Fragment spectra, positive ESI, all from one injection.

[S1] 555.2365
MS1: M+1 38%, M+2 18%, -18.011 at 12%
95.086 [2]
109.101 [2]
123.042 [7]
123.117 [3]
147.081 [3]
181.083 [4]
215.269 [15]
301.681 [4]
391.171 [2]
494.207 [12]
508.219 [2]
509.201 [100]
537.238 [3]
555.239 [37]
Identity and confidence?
No confident match or formula. Retention 98 s.

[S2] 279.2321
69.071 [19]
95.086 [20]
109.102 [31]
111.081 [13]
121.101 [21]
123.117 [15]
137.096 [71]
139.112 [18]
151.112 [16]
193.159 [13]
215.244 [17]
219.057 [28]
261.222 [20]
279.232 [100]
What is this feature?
Ion formula C18H31O2+; adduct and structure open. Retention 102 s.
Peak assignments: m/z 69.071 C5H9+; m/z 95.086 C7H11+; m/z 109.102 C8H13+; m/z 111.081 C7H11O+; m/z 121.101 C9H13+; m/z 123.117 C9H15+; m/z 137.096 C9H13O+; m/z 139.112 C9H15O+; m/z 151.112 C10H15O+; m/z 193.159 C13H21O+ (C5H10O lost); m/z 261.222 C18H29O+ (H2O lost); m/z 279.232 precursor

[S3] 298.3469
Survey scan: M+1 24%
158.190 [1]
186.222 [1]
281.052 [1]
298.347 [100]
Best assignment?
Ion formula C20H44N+; adduct and structure open. Likely class: Organonitrogen compounds. Retention 101 s.
Peak assignments: m/z 158.190 C10H24N+; m/z 186.222 C12H28N+; m/z 298.347 precursor

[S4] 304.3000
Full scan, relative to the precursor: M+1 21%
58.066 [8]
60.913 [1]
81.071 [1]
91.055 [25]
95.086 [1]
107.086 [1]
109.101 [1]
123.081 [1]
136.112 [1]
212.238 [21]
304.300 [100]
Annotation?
Ion formula C21H38N+; adduct and structure open. Likely class: Benzene and substituted derivatives. Retention 91 s.
Peak assignments: m/z 58.066 C3H8N+; m/z 91.055 C7H7+; m/z 212.238 C14H30N+ (C7H8 lost); m/z 304.300 precursor

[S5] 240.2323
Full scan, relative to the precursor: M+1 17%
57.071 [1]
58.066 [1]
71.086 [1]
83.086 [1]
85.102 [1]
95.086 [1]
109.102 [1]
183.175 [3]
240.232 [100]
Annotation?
Ion formula C15H30NO+; adduct and structure open. Retention 99 s.
Peak assignments: m/z 57.071 C4H9+; m/z 58.066 C3H8N+; m/z 71.086 C5H11+; m/z 83.086 C6H11+; m/z 85.102 C6H13+; m/z 95.086 C7H11+; m/z 109.102 C8H13+; m/z 183.175 C12H23O+ (C3H7N lost); m/z 240.232 precursor

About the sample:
Species: Danio rerio
Mass spectrometer: Thermo Q Exactive HF-X Orbitrap
Study design: Lipidomics of skeletal muscle from zebrafish lacking Tango2, a gene mutated in human episodic rhabdomyolysis, compared with wild-type siblings. The study asks how Tango2 deficiency alters glycerolipid composition at the basal state.
Material: muscle
Time: 4 weeks
Genotype: tango2 mutant
Method: reversed phase C18, positive/negative switching, lipidomics
Sample: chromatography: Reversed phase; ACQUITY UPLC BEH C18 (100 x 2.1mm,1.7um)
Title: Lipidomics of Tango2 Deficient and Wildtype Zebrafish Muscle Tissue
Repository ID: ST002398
